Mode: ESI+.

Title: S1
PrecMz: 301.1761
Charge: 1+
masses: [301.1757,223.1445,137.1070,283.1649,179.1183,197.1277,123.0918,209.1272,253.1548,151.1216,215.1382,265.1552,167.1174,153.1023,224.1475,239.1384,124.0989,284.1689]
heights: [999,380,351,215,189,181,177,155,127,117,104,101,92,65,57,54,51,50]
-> Formula only (level 4): C14H24N2O5, [M+H]+. RT = 127 s.
Annotated peaks: m/z 301.1757 C14H25N2O5+ precursor; m/z 283.1649 C14H23N2O4+ (loss of H2O); m/z 265.1552 C14H21N2O3+ (loss of 2 H2O); m/z 253.1548 C13H21N2O3+ (loss of CH4O2); m/z 239.1384 C12H19N2O3+ (loss of C2H6O2); m/z 223.1445 C12H19N2O2+ (loss of C2H6O3); m/z 215.1382 C10H19N2O3+ (loss of C4H6O2); m/z 209.1272 C11H17N2O2+ (loss of C3H8O3); m/z 197.1277 C10H17N2O2+ (loss of C4H8O3); m/z 179.1183 C10H15N2O+ (loss of C4H10O4); m/z 167.1174 C9H15N2O+ (loss of C5H10O4); m/z 153.1023 C8H13N2O+ (loss of C6H12O4); m/z 151.1216 C9H15N2+ (loss of C5H10O5); m/z 137.1070 C8H13N2+ (loss of C6H12O5); m/z 123.0918 C7H11N2+ (loss of C7H14O5)

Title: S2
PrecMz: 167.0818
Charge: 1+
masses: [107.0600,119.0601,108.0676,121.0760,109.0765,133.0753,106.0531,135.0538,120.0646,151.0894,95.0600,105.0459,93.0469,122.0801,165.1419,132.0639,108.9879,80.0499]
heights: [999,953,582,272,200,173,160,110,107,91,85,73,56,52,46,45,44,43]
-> Ion C8H11N2O2+, likely [M+H]+ of C8H10N2O2; structure open. (p = 0.77). RT = 131 s.
Annotated peaks: m/z 121.0760 C7H9N2+ (loss of CH2O2); m/z 119.0601 C7H7N2+ (loss of CH4O2); m/z 109.0765 C6H9N2+ (loss of C2H2O2); m/z 108.0676 C6H8N2+•; m/z 107.0600 C6H7N2+ (loss of C2H4O2); m/z 106.0531 C6H6N2+•; m/z 105.0459 C6H5N2+ (loss of C2H6O2); m/z 95.0600 C5H7N2+ (loss of C3H4O2); m/z 80.0499 C5H6N+ (loss of C3H5NO2)
Chance of each structure for C8H10N2O2 [M+H]+: 17% [(7S)-7,8-dihydro-5H-pyrano[3,4-b]pyrazin-7-yl]methanol, OCC1Cc2nccnc2CO1; 17% 5,7,8,9-tetrahydrooxepino[3,4-b]pyrazin-8-ol, OC1COCc2nccnc2C1; 66% other

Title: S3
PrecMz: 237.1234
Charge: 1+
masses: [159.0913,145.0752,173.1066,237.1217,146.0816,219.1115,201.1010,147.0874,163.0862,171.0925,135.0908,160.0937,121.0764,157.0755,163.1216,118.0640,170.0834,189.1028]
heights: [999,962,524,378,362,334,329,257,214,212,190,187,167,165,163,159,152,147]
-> Ion formula C12H17N2O3+; adduct and structure open. (p = 0.99). RT = 134 s.
Annotated peaks: m/z 237.1217 C12H17N2O3+ precursor; m/z 219.1115 C12H15N2O2+ (loss of H2O); m/z 201.1010 C12H13N2O+ (loss of 2 H2O); m/z 189.1028 C11H13N2O+ (loss of CH4O2); m/z 173.1066 C11H13N2+ (loss of CH2O2 + H2O); m/z 171.0925 C11H11N2+ (loss of CH6O3); m/z 170.0834 C11H10N2+•; m/z 163.1216 C10H15N2+ (loss of C2H2O3); m/z 163.0862 C9H11N2O+ (loss of C3H6O2); m/z 159.0913 C10H11N2+ (loss of C2H6O3); m/z 157.0755 C10H9N2+ (loss of C2H8O3); m/z 146.0816 C6H12NO3+ (loss of C6H5N); m/z 145.0752 C9H9N2+ (loss of C3H8O3); m/z 121.0764 C7H9N2+ (loss of C5H8O3); m/z 118.0640 C8H8N+ (loss of C4H9NO3)

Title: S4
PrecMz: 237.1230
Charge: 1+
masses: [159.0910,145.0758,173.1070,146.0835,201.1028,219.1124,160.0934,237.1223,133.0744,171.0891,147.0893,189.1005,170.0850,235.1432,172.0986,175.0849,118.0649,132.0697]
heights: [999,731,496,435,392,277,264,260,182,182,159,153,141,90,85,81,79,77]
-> Ion C12H17N2O3+, likely [M+H]+ of C12H16N2O3; structure open. (p = 0.79). RT = 135 s.
Annotated peaks: m/z 237.1223 C12H17N2O3+ precursor; m/z 219.1124 C12H15N2O2+ (loss of H2O); m/z 201.1028 C12H13N2O+ (loss of 2 H2O); m/z 173.1070 C11H13N2+ (loss of CH2O2 + H2O); m/z 170.0850 C11H10N2+•; m/z 159.0910 C10H11N2+ (loss of C2H6O3); m/z 146.0835 C9H10N2+•; m/z 145.0758 C9H9N2+ (loss of C3H8O3); m/z 118.0649 C8H8N+ (loss of C4H9NO3)

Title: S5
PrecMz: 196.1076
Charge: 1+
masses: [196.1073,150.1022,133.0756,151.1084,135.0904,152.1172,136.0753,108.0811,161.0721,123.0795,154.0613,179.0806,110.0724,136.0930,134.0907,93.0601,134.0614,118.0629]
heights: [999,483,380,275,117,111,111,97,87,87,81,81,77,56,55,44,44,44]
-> Ion formula C9H14N3O2+; adduct and structure open. (p = 0.99). RT = 137 s.
Annotated peaks: m/z 196.1073 C9H14N3O2+ precursor; m/z 179.0806 C9H11N2O2+ (loss of NH3); m/z 154.0613 C6H8N3O2+ (loss of C3H6); m/z 152.1172 C8H14N3+ (loss of CO2); m/z 150.1022 C8H12N3+ (loss of CH2O2); m/z 136.0753 C8H10NO+ (loss of CH4N2O); m/z 133.0756 C8H9N2+ (loss of CH5NO2); m/z 123.0795 C8H11O+ (loss of CH3N3O); m/z 108.0811 C7H10N+ (loss of C2H4N2O2)

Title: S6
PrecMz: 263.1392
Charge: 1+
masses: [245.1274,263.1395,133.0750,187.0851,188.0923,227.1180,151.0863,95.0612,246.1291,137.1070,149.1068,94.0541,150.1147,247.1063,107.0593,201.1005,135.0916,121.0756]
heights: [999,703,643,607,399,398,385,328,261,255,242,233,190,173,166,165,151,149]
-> Ion formula probably C14H19N2O3+. (p = 0.81). RT = 137 s.
Annotated peaks: m/z 263.1395 C14H19N2O3+ precursor; m/z 247.1063 C13H15N2O3+ (loss of CH4); m/z 245.1274 C14H17N2O2+ (loss of H2O); m/z 227.1180 C14H15N2O+ (loss of 2 H2O); m/z 187.0851 C11H11N2O+ (loss of C3H8O2); m/z 151.0863 C8H11N2O+ (loss of C6H8O2); m/z 150.1147 C9H14N2+•; m/z 149.1068 C9H13N2+ (loss of C5H6O3); m/z 137.1070 C8H13N2+ (loss of C6H6O3); m/z 133.0750 C8H9N2+ (loss of C6H10O3); m/z 121.0756 C7H9N2+ (loss of C7H10O3); m/z 107.0593 C6H7N2+ (loss of C8H12O3); m/z 95.0612 C5H7N2+ (loss of C9H12O3)

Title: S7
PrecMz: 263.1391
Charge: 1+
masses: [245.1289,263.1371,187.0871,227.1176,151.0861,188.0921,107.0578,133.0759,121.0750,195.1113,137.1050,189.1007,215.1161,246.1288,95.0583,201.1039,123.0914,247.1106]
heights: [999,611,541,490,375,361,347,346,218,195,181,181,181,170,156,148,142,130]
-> Ion formula C14H19N2O3+; adduct and structure open. (p = 0.98). RT = 139 s.
Annotated peaks: m/z 263.1371 C14H19N2O3+ precursor; m/z 245.1289 C14H17N2O2+ (loss of H2O); m/z 227.1176 C14H15N2O+ (loss of 2 H2O); m/z 215.1161 C13H15N2O+ (loss of CH4O2); m/z 195.1113 C10H15N2O2+ (loss of C4H4O); m/z 189.1007 C11H13N2O+ (loss of C3H6O2); m/z 187.0871 C11H11N2O+ (loss of C3H8O2); m/z 151.0861 C8H11N2O+ (loss of C6H8O2); m/z 133.0759 C8H9N2+ (loss of C6H10O3); m/z 123.0914 C7H11N2+ (loss of C7H8O3); m/z 121.0750 C7H9N2+ (loss of C7H10O3)

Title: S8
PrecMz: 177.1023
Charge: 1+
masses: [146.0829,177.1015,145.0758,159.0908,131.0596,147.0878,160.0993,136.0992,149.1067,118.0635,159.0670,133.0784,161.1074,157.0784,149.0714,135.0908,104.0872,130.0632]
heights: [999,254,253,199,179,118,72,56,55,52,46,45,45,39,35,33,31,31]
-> Ion formula C10H13N2O+; adduct and structure open. (p = 1.00). RT = 147 s.
Annotated peaks: m/z 177.1015 C10H13N2O+ precursor; m/z 159.0908 C10H11N2+ (loss of H2O); m/z 149.1067 C9H13N2+ (loss of CO); m/z 146.0829 C9H10N2+•; m/z 145.0758 C9H9N2+ (loss of CH4O); m/z 131.0596 C8H7N2+ (loss of C2H6O)

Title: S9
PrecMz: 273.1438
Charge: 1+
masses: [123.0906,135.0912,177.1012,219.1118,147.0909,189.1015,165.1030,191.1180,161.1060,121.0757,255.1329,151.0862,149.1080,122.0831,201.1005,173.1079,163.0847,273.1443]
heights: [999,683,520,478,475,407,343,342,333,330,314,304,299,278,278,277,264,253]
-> Ion C12H21N2O5+, likely [M+H]+ of C12H20N2O5; structure open. Likely class: Diazines. (p = 0.94). RT = 150 s.
Annotated peaks: m/z 273.1443 C12H21N2O5+ precursor; m/z 255.1329 C12H19N2O4+ (loss of H2O); m/z 219.1118 C12H15N2O2+ (loss of 3 H2O); m/z 201.1005 C12H13N2O+ (loss of H8O4); m/z 191.1180 C11H15N2O+ (loss of CH6O4); m/z 189.1015 C11H13N2O+ (loss of CH8O4); m/z 177.1012 C10H13N2O+ (loss of C2H8O4); m/z 173.1079 C11H13N2+ (loss of CH8O5); m/z 165.1030 C9H13N2O+ (loss of C3H8O4); m/z 161.1060 C10H13N2+ (loss of C2H8O5); m/z 151.0862 C8H11N2O+ (loss of C4H10O4); m/z 149.1080 C9H13N2+ (loss of C3H8O5); m/z 123.0906 C7H11N2+ (loss of C5H10O5); m/z 122.0831 C7H10N2+•; m/z 121.0757 C7H9N2+ (loss of C5H12O5)
Chance of each structure for C12H20N2O5 [M+H]+: 18% 4-[5-(3,4-dihydroxybutyl)pyrazin-2-yl]butane-1,2,3-triol, OCC(O)CCc1cnc(CC(O)C(O)CO)cn1; 82% other

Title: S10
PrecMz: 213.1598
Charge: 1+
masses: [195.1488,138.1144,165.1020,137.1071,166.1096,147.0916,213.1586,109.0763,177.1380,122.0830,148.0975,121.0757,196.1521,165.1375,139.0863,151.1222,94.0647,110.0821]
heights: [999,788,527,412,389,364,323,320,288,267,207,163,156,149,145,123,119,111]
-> Ion formula C11H21N2O2+; adduct and structure open. Likely class: Azoles. (p = 0.99). RT = 153 s.
Annotated peaks: m/z 213.1586 C11H21N2O2+ precursor; m/z 195.1488 C11H19N2O+ (loss of H2O); m/z 177.1380 C11H17N2+ (loss of 2 H2O); m/z 166.1096 C9H14N2O+•; m/z 165.1375 C10H17N2+ (loss of CH4O2); m/z 165.1020 C9H13N2O+ (loss of C2H8O); m/z 151.1222 C9H15N2+ (loss of C2H6O2); m/z 139.0863 C7H11N2O+ (loss of C4H10O); m/z 137.1071 C8H13N2+ (loss of C3H8O2); m/z 122.0830 C7H10N2+•; m/z 109.0763 C6H9N2+ (loss of C5H12O2); m/z 94.0647 C6H8N+ (loss of C5H13NO2)

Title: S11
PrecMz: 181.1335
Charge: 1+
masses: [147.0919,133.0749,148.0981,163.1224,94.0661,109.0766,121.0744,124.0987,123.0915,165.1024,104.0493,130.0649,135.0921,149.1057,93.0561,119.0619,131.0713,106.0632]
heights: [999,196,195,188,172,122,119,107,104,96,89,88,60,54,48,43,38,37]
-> Ion C10H17N2O+, likely [M+H]+ of C10H16N2O; structure open. (p = 0.98). RT = 156 s.
Annotated peaks: m/z 165.1024 C9H13N2O+ (loss of CH4); m/z 163.1224 C10H15N2+ (loss of H2O); m/z 133.0749 C8H9N2+ (loss of C2H8O); m/z 123.0915 C7H11N2+ (loss of C3H6O); m/z 109.0766 C6H9N2+ (loss of C4H8O); m/z 104.0493 C7H6N+ (loss of C3H11NO); m/z 94.0661 C6H8N+ (loss of C4H9NO)

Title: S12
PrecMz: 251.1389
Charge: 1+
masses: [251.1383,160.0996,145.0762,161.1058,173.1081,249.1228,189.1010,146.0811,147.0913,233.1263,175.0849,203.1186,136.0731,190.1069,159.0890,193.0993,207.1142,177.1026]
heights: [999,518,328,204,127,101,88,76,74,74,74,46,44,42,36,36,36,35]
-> Ion C13H19N2O3+, likely [M+H]+ of C13H18N2O3; structure open. (p = 0.75). RT = 160 s.
Annotated peaks: m/z 251.1383 C13H19N2O3+ precursor; m/z 207.1142 C11H15N2O2+ (loss of C2H4O); m/z 203.1186 C12H15N2O+ (loss of CH4O2); m/z 189.1010 C11H13N2O+ (loss of C2H6O2); m/z 177.1026 C10H13N2O+ (loss of C3H6O2); m/z 173.1081 C11H13N2+ (loss of C2H6O3); m/z 160.0996 C10H12N2+•; m/z 145.0762 C9H9N2+ (loss of C4H10O3)

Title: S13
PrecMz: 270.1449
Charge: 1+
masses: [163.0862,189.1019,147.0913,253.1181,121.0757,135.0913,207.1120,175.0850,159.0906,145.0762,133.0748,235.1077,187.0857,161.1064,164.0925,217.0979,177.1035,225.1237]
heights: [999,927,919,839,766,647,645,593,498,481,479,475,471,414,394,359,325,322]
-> Ion formula C12H20N3O4+; adduct and structure open. (p = 0.91). RT = 161 s.
Annotated peaks: m/z 253.1181 C12H17N2O4+ (loss of NH3); m/z 235.1077 C12H15N2O3+ (loss of H2O + NH3); m/z 225.1237 C11H17N2O3+ (loss of CH3NO); m/z 217.0979 C12H13N2O2+ (loss of 2 H2O + NH3); m/z 207.1120 C11H15N2O2+ (loss of CH5NO2); m/z 189.1019 C11H13N2O+ (loss of CH7NO3); m/z 187.0857 C11H11N2O+ (loss of CH9NO3); m/z 177.1035 C10H13N2O+ (loss of C2H7NO3); m/z 163.0862 C9H11N2O+ (loss of C3H9NO3); m/z 161.1064 C10H13N2+ (loss of C2H7NO4); m/z 159.0906 C10H11N2+ (loss of C2H9NO4); m/z 145.0762 C9H9N2+ (loss of C3H11NO4); m/z 133.0748 C8H9N2+ (loss of C4H11NO4); m/z 121.0757 C7H9N2+ (loss of C5H11NO4)

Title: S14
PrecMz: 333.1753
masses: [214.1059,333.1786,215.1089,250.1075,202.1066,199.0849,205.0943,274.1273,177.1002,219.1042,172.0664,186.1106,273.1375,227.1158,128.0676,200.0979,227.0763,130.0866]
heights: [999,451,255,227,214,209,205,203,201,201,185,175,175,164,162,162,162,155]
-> Unassigned. RT = 164 s

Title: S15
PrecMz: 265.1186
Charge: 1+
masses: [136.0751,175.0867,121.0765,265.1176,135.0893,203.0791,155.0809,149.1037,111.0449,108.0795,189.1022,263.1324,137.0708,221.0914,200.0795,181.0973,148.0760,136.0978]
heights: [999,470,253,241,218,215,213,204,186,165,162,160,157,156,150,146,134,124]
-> Ion C13H17N2O4+, likely [M+H]+ of C13H16N2O4; structure open. (p = 0.79). RT = 165 s.
Annotated peaks: m/z 265.1176 C13H17N2O4+ precursor; m/z 221.0914 C11H13N2O3+ (loss of C2H4O); m/z 200.0795 C8H12N2O4+•; m/z 189.1022 C11H13N2O+ (loss of C2H4O3); m/z 181.0973 C9H13N2O2+ (loss of C4H4O2); m/z 175.0867 C10H11N2O+ (loss of C3H6O3); m/z 155.0809 C7H11N2O2+ (loss of C6H6O2); m/z 148.0760 C9H10NO+ (loss of C4H7NO3); m/z 137.0708 C7H9N2O+ (loss of C6H8O3); m/z 136.0751 C8H10NO+ (loss of C5H7NO3); m/z 121.0765 C7H9N2+ (loss of C6H8O4); m/z 111.0449 C6H7O2+ (loss of C7H10N2O2); m/z 108.0795 C7H10N+ (loss of C6H7NO4)

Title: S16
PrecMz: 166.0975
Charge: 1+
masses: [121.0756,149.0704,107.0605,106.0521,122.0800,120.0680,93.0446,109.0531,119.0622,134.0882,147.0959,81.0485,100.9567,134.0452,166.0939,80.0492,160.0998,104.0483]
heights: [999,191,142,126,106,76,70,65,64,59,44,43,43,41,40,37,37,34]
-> Ion C8H12N3O+, likely [M+H]+ of C8H11N3O; structure open. (p = 0.96). RT = 165 s.
Annotated peaks: m/z 149.0704 C8H9N2O+ (loss of NH3); m/z 121.0756 C7H9N2+ (loss of CH3NO); m/z 107.0605 C6H7N2+ (loss of C2H5NO); m/z 106.0521 C6H6N2+•; m/z 93.0446 C5H5N2+ (loss of C3H7NO)

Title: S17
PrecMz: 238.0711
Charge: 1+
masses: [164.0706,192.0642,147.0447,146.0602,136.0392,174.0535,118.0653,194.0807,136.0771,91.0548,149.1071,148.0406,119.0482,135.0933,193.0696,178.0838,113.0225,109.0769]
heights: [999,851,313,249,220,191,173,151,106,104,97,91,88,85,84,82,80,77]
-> Ion C11H12NO5+, likely [M+H]+ of C11H11NO5; structure open. (p = 0.84). RT = 169 s.
Annotated peaks: m/z 194.0807 C10H12NO3+ (loss of CO2); m/z 192.0642 C10H10NO3+ (loss of CH2O2); m/z 174.0535 C10H8NO2+ (loss of CH2O2 + H2O); m/z 164.0706 C9H10NO2+ (loss of C2H2O3); m/z 147.0447 C9H7O2+ (loss of C2H5NO3); m/z 146.0602 C9H8NO+ (loss of C2H4O4); m/z 136.0392 C7H6NO2+ (loss of C4H6O3); m/z 119.0482 C8H7O+ (loss of C3H5NO4); m/z 118.0653 C8H8N+ (loss of C3H4O5); m/z 113.0225 C5H5O3+ (loss of C6H7NO2); m/z 91.0548 C7H7+ (loss of C4H5NO5)

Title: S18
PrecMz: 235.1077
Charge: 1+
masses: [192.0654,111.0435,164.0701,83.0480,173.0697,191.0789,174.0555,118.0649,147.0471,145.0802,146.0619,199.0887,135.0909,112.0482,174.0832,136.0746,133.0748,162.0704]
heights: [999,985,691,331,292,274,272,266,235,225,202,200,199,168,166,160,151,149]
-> Ion formula C12H15N2O3+; adduct and structure open. (p = 0.97). RT = 169 s.
Annotated peaks: m/z 192.0654 C10H10NO3+ (loss of C2H5N); m/z 174.0555 C10H8NO2+ (loss of C2H7NO); m/z 173.0697 C10H9N2O+ (loss of C2H6O2); m/z 164.0701 C9H10NO2+ (loss of C3H5NO); m/z 136.0746 C8H10NO+ (loss of C4H5NO2); m/z 133.0748 C8H9N2+ (loss of C4H6O3); m/z 118.0649 C8H8N+ (loss of C4H7NO3); m/z 111.0435 C6H7O2+ (loss of C6H8N2O); m/z 83.0480 C5H7O+ (loss of C7H8N2O2)

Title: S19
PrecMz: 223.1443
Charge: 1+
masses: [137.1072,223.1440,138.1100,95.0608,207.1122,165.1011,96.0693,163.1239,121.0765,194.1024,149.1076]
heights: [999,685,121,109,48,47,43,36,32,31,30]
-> Ion formula C12H19N2O2+; adduct and structure open. (p = 0.98). RT = 171 s.
Annotated peaks: m/z 223.1440 C12H19N2O2+ precursor; m/z 207.1122 C11H15N2O2+ (loss of CH4); m/z 165.1011 C9H13N2O+ (loss of C3H6O); m/z 137.1072 C8H13N2+ (loss of C4H6O2); m/z 95.0608 C5H7N2+ (loss of C7H12O2)

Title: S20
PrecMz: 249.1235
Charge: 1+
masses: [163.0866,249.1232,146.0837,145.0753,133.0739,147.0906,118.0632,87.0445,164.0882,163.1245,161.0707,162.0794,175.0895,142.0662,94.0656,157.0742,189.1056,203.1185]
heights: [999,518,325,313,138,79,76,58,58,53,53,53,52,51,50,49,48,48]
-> Ion C13H17N2O3+, likely [M+H]+ of C13H16N2O3; structure open. (p = 0.82). RT = 171 s.
Annotated peaks: m/z 249.1232 C13H17N2O3+ precursor; m/z 203.1185 C12H15N2O+ (loss of CH2O2); m/z 163.0866 C9H11N2O+ (loss of C4H6O2); m/z 161.0707 C9H9N2O+ (loss of C4H8O2); m/z 146.0837 C9H10N2+•; m/z 145.0753 C9H9N2+ (loss of C4H8O3); m/z 142.0662 C10H8N+ (loss of C3H9NO3); m/z 94.0656 C6H8N+ (loss of C7H9NO3); m/z 87.0445 C4H7O2+ (loss of C9H10N2O)

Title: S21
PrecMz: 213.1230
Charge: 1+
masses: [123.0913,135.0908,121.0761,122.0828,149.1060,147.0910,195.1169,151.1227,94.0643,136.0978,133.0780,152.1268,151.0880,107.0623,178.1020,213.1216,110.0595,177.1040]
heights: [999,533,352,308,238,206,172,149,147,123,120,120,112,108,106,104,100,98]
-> Ion C10H17N2O3+, likely [M+H]+ of C10H16N2O3; structure open. (p = 0.93). RT = 171 s.
Annotated peaks: m/z 213.1216 C10H17N2O3+ precursor; m/z 151.1227 C9H15N2+ (loss of CH2O3); m/z 149.1060 C9H13N2+ (loss of CH2O2 + H2O); m/z 136.0978 C5H14NO3+ (loss of C5H3N); m/z 123.0913 C7H11N2+ (loss of C3H6O3); m/z 122.0828 C7H10N2+•; m/z 121.0761 C7H9N2+ (loss of C3H8O3); m/z 110.0595 C6H8NO+ (loss of C4H9NO2); m/z 94.0643 C6H8N+ (loss of C4H9NO3)
Chance of each structure for C10H16N2O3 [M+H]+: 13% 4-(5,6-dimethylpyrazin-2-yl)butane-1,2,3-triol, Cc1ncc(CC(O)C(O)CO)nc1C; 6% Cc1cnc(C)c(CC(O)C(O)CO)n1 (in silico); 3% Cc1cnc(CC(O)C(O)CO)c(C)n1 (in silico); 78% other

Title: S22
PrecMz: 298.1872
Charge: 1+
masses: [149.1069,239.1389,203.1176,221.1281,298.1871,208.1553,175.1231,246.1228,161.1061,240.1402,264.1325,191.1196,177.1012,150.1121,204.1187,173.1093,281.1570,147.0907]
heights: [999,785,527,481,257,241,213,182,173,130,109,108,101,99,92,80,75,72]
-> Ion formula probably C13H24N5O3+. (p = 0.51). RT = 188 s.
Annotated peaks: m/z 298.1871 C13H24N5O3+ precursor; m/z 239.1389 C12H19N2O3+ (loss of CH5N3); m/z 221.1281 C12H17N2O2+ (loss of CH7N3O); m/z 208.1553 C10H18N5+ (loss of C3H6O3); m/z 203.1176 C12H15N2O+ (loss of CH9N3O2); m/z 177.1012 C10H13N2O+ (loss of C3H11N3O2); m/z 175.1231 C11H15N2+ (loss of C2H9N3O3); m/z 161.1061 C10H13N2+ (loss of C3H11N3O3); m/z 149.1069 C9H13N2+ (loss of C4H11N3O3)

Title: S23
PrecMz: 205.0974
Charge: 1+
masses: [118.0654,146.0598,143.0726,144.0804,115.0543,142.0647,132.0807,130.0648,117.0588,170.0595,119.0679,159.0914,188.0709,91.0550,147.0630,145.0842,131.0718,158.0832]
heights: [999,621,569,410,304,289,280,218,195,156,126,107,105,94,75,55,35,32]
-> Putatively Tryptophan (C11H12N2O2, [M+H]+): NC(Cc1c[nH]c2ccccc12)C(=O)O. (Organoheterocyclic compounds / Indoles and derivatives). RT = 195 s.
Annotated peaks: m/z 188.0709 C11H10NO2+ (loss of NH3); m/z 170.0595 C11H8NO+ (loss of H2O + NH3); m/z 159.0914 C10H11N2+ tryptophan immonium; m/z 146.0598 C9H8NO+ (loss of C2H5NO); m/z 144.0804 C10H10N+ (loss of CH3NO2); m/z 143.0726 C10H9N+•; m/z 142.0647 C10H8N+ (loss of CH5NO2); m/z 132.0807 C9H10N+ (*Cc1c[nH]c2ccccc12); m/z 130.0648 C9H8N+ indolylmethyl (quinolinium); m/z 118.0654 C8H8N+ (*c1c[nH]c2ccccc12); m/z 115.0543 C9H7+ (loss of C2H6N2O2); m/z 91.0550 C7H7+ (loss of C4H6N2O2)

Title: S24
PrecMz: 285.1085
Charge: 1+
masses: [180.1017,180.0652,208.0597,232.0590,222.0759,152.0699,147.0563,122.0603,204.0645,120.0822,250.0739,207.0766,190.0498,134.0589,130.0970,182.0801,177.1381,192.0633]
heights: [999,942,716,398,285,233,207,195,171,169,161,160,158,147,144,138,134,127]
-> Ion formula C12H17N2O6+; adduct and structure open. (p = 0.94). RT = 197 s.
Annotated peaks: m/z 232.0590 C12H10NO4+ (loss of 2 H2O + NH3); m/z 222.0759 C11H12NO4+ (loss of CH5NO2); m/z 208.0597 C10H10NO4+ (loss of C2H7NO2); m/z 207.0766 C10H11N2O3+ (loss of C2H6O3); m/z 204.0645 C11H10NO3+ (loss of CH7NO3); m/z 190.0498 C10H8NO3+ (loss of C2H9NO3); m/z 182.0801 C9H12NO3+ (loss of C3H5NO3); m/z 180.1017 C10H14NO2+ (loss of C2H3NO4); m/z 180.0652 C9H10NO3+ (loss of C3H7NO3); m/z 152.0699 C8H10NO2+ (loss of C4H7NO4); m/z 147.0563 C8H7N2O+ (loss of C4H10O5); m/z 134.0589 C8H8NO+ (loss of C4H9NO5); m/z 122.0603 C7H8NO+ (loss of C5H9NO5)

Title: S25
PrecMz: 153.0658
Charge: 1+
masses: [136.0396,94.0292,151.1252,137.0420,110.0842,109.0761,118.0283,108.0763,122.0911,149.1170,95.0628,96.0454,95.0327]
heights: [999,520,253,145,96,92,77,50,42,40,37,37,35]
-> Ion C7H9N2O2+, likely [M+H]+ of C7H8N2O2; structure open. (p = 0.99). RT = 197 s.
Annotated peaks: m/z 136.0396 C7H6NO2+ (loss of NH3); m/z 118.0283 C7H4NO+ (loss of H2O + NH3); m/z 109.0761 C6H9N2+ (loss of CO2); m/z 94.0292 C5H4NO+ (loss of C2H5NO)
Chance of each structure for C7H8N2O2 [M+H]+: 9% N1-Methyl-4-pyridone-3-carboxamide, Cn1ccc(=O)c(C(N)=O)c1; 7% 5-acetyl-1H-pyrrole-3-carboxamide, CC(=O)c1cc(C(N)=O)c[nH]1; 3% 2-(3-methyl-5-oxopyrrol-2-ylidene)acetamide, CC1=CC(=O)NC1=CC(N)=O; 81% other

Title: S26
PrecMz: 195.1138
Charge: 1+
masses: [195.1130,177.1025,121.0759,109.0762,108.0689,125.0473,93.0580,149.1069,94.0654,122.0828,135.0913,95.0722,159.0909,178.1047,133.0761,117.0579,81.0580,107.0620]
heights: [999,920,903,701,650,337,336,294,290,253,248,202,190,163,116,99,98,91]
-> Ion C10H15N2O2+, likely [M+H]+ of C10H14N2O2; structure open. Likely class: Carboxylic acids and derivatives. (p = 1.00). RT = 204 s.
Annotated peaks: m/z 195.1130 C10H15N2O2+ precursor; m/z 177.1025 C10H13N2O+ (loss of H2O); m/z 159.0909 C10H11N2+ (loss of 2 H2O); m/z 149.1069 C9H13N2+ (loss of CH2O2); m/z 133.0761 C8H9N2+ (loss of C2H6O2); m/z 125.0473 C6H7NO2+•; m/z 122.0828 C7H10N2+•; m/z 121.0759 C7H9N2+ (loss of C3H6O2); m/z 117.0579 C8H7N+•; m/z 109.0762 C6H9N2+ (loss of C4H6O2); m/z 108.0689 C6H8N2+•; m/z 94.0654 C6H8N+ (loss of C4H7NO2); m/z 93.0580 C6H7N+•

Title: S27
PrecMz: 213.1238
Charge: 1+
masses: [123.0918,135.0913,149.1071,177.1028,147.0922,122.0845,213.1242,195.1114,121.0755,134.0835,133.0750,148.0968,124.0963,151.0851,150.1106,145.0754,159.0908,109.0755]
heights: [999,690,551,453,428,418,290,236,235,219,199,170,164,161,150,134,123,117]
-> Ion C10H17N2O3+, likely [M+H]+ of C10H16N2O3; structure open. Likely class: Diazines. (p = 0.97). RT = 205 s.
Annotated peaks: m/z 213.1242 C10H17N2O3+ precursor; m/z 195.1114 C10H15N2O2+ (loss of H2O); m/z 177.1028 C10H13N2O+ (loss of 2 H2O); m/z 159.0908 C10H11N2+ (loss of 3 H2O); m/z 149.1071 C9H13N2+ (loss of CH2O2 + H2O); m/z 145.0754 C9H9N2+ (loss of CH8O3); m/z 134.0835 C8H10N2+•; m/z 133.0750 C8H9N2+ (loss of C2H8O3); m/z 123.0918 C7H11N2+ (loss of C3H6O3); m/z 122.0845 C7H10N2+•; m/z 121.0755 C7H9N2+ (loss of C3H8O3); m/z 109.0755 C6H9N2+ (loss of C4H8O3)
Chance of each structure for C10H16N2O3 [M+H]+: 13% 4-(5,6-dimethylpyrazin-2-yl)butane-1,2,3-triol, Cc1ncc(CC(O)C(O)CO)nc1C; 6% Cc1cnc(C)c(CC(O)C(O)CO)n1 (in silico); 3% Cc1cnc(CC(O)C(O)CO)c(C)n1 (in silico); 78% other

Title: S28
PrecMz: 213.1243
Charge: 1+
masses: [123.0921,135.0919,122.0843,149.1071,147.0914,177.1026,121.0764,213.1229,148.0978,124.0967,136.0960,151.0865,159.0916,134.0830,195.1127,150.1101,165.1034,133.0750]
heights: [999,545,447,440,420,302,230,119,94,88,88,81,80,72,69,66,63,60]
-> Ion C10H17N2O3+, likely [M+H]+ of C10H16N2O3; structure open. Likely class: Diazines. (p = 0.99). RT = 206 s.
Annotated peaks: m/z 213.1229 C10H17N2O3+ precursor; m/z 195.1127 C10H15N2O2+ (loss of H2O); m/z 177.1026 C10H13N2O+ (loss of 2 H2O); m/z 165.1034 C9H13N2O+ (loss of CH4O2); m/z 159.0916 C10H11N2+ (loss of 3 H2O); m/z 151.0865 C8H11N2O+ (loss of C2H6O2); m/z 149.1071 C9H13N2+ (loss of CH2O2 + H2O); m/z 133.0750 C8H9N2+ (loss of C2H8O3); m/z 123.0921 C7H11N2+ (loss of C3H6O3); m/z 122.0843 C7H10N2+•; m/z 121.0764 C7H9N2+ (loss of C3H8O3)
Chance of each structure for C10H16N2O3 [M+H]+: 13% 4-(5,6-dimethylpyrazin-2-yl)butane-1,2,3-triol, Cc1ncc(CC(O)C(O)CO)nc1C; 6% Cc1cnc(C)c(CC(O)C(O)CO)n1 (in silico); 3% Cc1cnc(CC(O)C(O)CO)c(C)n1 (in silico); 78% other

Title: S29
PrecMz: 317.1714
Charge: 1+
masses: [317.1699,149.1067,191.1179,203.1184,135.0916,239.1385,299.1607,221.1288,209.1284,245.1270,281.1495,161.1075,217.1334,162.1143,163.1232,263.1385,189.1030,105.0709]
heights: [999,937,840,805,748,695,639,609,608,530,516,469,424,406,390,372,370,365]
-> Ion C14H25N2O6+, likely [M+H]+ of C14H24N2O6; structure open. Likely class: Diazines. (p = 0.95). RT = 206 s.
Annotated peaks: m/z 317.1699 C14H25N2O6+ precursor; m/z 299.1607 C14H23N2O5+ (loss of H2O); m/z 281.1495 C14H21N2O4+ (loss of 2 H2O); m/z 263.1385 C14H19N2O3+ (loss of 3 H2O); m/z 245.1270 C14H17N2O2+ (loss of H8O4); m/z 239.1385 C12H19N2O3+ (loss of C2H6O3); m/z 221.1288 C12H17N2O2+ (loss of C2H8O4); m/z 217.1334 C13H17N2O+ (loss of CH8O5); m/z 209.1284 C11H17N2O2+ (loss of C3H8O4); m/z 203.1184 C12H15N2O+ (loss of C2H10O5); m/z 191.1179 C11H15N2O+ (loss of C3H10O5); m/z 189.1030 C11H13N2O+ (loss of C3H12O5); m/z 163.1232 C10H15N2+ (loss of C4H10O6); m/z 162.1143 C10H14N2+•; m/z 161.1075 C10H13N2+ (loss of C4H12O6); m/z 149.1067 C9H13N2+ (loss of C5H12O6); m/z 105.0709 C8H9+
Chance of each structure for C14H24N2O6 [M+H]+: 15% CC(c1cnc(C(C)C(O)C(O)CO)cn1)C(O)C(O)CO; 85% other

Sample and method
Species: Solanum tuberosum
Mass spectrometer: maXis Impact
Strain: Russet Burbank
Treatment: Chips
Method: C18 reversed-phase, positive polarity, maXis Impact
Material: potato tuber
Flesh color: White
Project: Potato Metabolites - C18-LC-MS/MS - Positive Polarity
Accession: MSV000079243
